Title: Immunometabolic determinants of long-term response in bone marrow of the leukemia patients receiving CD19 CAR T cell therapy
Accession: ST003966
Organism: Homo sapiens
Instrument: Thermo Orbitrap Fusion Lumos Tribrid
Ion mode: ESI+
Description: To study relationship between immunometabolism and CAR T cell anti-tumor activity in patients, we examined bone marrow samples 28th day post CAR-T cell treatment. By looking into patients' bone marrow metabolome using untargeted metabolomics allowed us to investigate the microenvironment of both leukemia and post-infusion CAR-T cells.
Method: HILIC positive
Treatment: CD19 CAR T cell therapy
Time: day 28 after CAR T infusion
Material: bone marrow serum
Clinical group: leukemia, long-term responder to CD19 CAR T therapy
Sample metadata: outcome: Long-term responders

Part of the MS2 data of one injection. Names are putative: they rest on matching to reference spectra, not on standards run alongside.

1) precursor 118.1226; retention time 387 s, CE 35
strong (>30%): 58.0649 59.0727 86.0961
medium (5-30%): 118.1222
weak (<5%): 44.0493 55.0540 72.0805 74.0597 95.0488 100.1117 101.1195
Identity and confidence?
The ion is C6H16NO+.
Fragment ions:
- 118.1222: C6H16NO+ (precursor)
- 86.0961: C5H12N+ loss of CH4O
- 58.0649: C3H8N+ loss of C3H8O
Ranked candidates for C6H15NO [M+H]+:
- N,N-diethylethanamine oxide, CC[N+]([O-])(CC)CC, p=11%
- something else, p=89%

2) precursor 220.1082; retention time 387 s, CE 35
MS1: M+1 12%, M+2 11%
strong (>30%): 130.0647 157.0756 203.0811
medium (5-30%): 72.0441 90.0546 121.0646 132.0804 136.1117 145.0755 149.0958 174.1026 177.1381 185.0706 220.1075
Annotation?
Ion C11H14N3O2+, likely [M+H]+ of C11H13N3O2; structure open.
Fragment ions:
- 220.1075: C11H14N3O2+ (precursor)
- 203.0811: C11H11N2O2+ loss of NH3
- 185.0706: C11H9N2O+ loss of H2O + NH3
- 174.1026: C10H12N3+ loss of CH2O2
- 157.0756: C10H9N2+ loss of CH5NO2
- 149.0958: C10H13O+ loss of CHN3O
- 145.0755: C9H9N2+ loss of C2H5NO2
- 136.1117: C9H14N+ loss of C2N2O2
- 132.0804: C9H10N+ loss of C2H4N2O2
- 130.0647: C9H8N+ loss of C2H6N2O2
- 121.0646: C8H9O+ loss of C3H5N3O
- 90.0546: C3H8NO2+ loss of C8H6N2
- 72.0441: C3H6NO+ loss of C8H8N2O

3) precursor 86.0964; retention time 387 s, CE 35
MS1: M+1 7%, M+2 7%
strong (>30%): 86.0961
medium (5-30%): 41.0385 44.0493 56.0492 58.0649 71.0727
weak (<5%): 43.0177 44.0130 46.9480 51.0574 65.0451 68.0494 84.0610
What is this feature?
Ion C5H12N+, likely [M+H]+ of C5H11N; structure open.
Fragment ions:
- 86.0961: C5H12N+ (precursor)
- 58.0649: C3H8N+ loss of C2H4
- 56.0492: C3H6N+ loss of C2H6
- 44.0493: C2H6N+ loss of C3H6
- 41.0385: C3H5+ loss of C2H7N

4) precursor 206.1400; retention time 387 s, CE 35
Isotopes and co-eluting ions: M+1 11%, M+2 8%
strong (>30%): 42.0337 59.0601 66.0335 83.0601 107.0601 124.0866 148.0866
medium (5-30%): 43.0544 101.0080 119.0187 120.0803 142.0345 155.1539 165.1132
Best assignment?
The ion is C10H16N5+.
Fragment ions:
- 165.1132: C8H13N4+ loss of C2H3N
- 148.0866: C8H10N3+ loss of C2H6N2
- 124.0866: C6H10N3+ loss of C4H6N2
- 120.0803: C8H10N+ loss of C2H6N4
- 107.0601: C6H7N2+ loss of C4H9N3
- 83.0601: C4H7N2+ loss of C6H9N3
- 66.0335: C4H4N+ loss of C6H12N4
- 59.0601: C2H7N2+ loss of C8H9N3
- 43.0544: C3H7+ loss of C7H9N5
- 42.0337: C2H4N+ loss of C8H12N4

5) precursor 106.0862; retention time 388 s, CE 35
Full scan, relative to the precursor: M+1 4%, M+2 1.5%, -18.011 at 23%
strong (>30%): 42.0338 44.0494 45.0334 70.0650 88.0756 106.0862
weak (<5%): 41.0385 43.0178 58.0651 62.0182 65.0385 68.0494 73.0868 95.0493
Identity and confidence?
[M+H]+ of Diethanolamine (C4H11NO2); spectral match. C(O)CNCCO Regioisomers cannot be ruled out by MS2.
Fragment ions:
- 106.0862: C4H12NO2+ (precursor)
- 88.0756: C4H10NO+ loss of H2O
- 70.0650: C4H8N+ loss of 2 H2O
- 45.0334: C2H5O+ loss of C2H7NO
- 44.0494: C2H6N+ loss of C2H6O2
- 42.0338: C2H4N+ loss of C2H8O2
- 41.0385: C3H5+ loss of CH7NO2

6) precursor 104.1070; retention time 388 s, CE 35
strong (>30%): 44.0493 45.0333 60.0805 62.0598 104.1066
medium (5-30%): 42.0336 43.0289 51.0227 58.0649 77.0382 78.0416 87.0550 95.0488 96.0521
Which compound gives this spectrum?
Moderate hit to Choline, C[N+](C)(C)CCO; C5H14NO as [M]+. The formula is firmer than the structure.
Fragment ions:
- 104.1066: C5H14NO+ (precursor)
- 60.0805: C3H10N+ loss of C2H4O
- 58.0649: C3H8N+ loss of C2H6O
- 45.0333: C2H5O+ loss of C3H9N
- 44.0493: C2H6N+ loss of C3H8O
- 42.0336: C2H4N+ loss of C3H10O

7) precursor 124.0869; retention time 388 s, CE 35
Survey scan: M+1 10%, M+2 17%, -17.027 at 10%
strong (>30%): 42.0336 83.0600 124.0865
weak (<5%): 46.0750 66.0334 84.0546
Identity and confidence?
The ion is C6H10N3+.
Fragment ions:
- 124.0865: C6H10N3+ (precursor)
- 83.0600: C4H7N2+ loss of C2H3N
- 66.0334: C4H4N+ loss of C2H6N2
- 42.0336: C2H4N+ loss of C4H6N2

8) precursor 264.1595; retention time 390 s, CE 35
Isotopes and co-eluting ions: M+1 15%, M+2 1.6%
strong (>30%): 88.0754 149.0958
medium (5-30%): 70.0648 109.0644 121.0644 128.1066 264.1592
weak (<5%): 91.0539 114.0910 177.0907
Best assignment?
The ion is C15H22NO3+.
Fragment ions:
- 264.1592: C15H22NO3+ (precursor)
- 149.0958: C10H13O+ loss of C5H9NO2
- 128.1066: C7H14NO+ loss of C8H8O2
- 121.0644: C8H9O+ loss of C7H13NO2
- 109.0644: C7H9O+ loss of C8H13NO2
- 88.0754: C4H10NO+ loss of C11H12O2
- 70.0648: C4H8N+ loss of C11H14O3
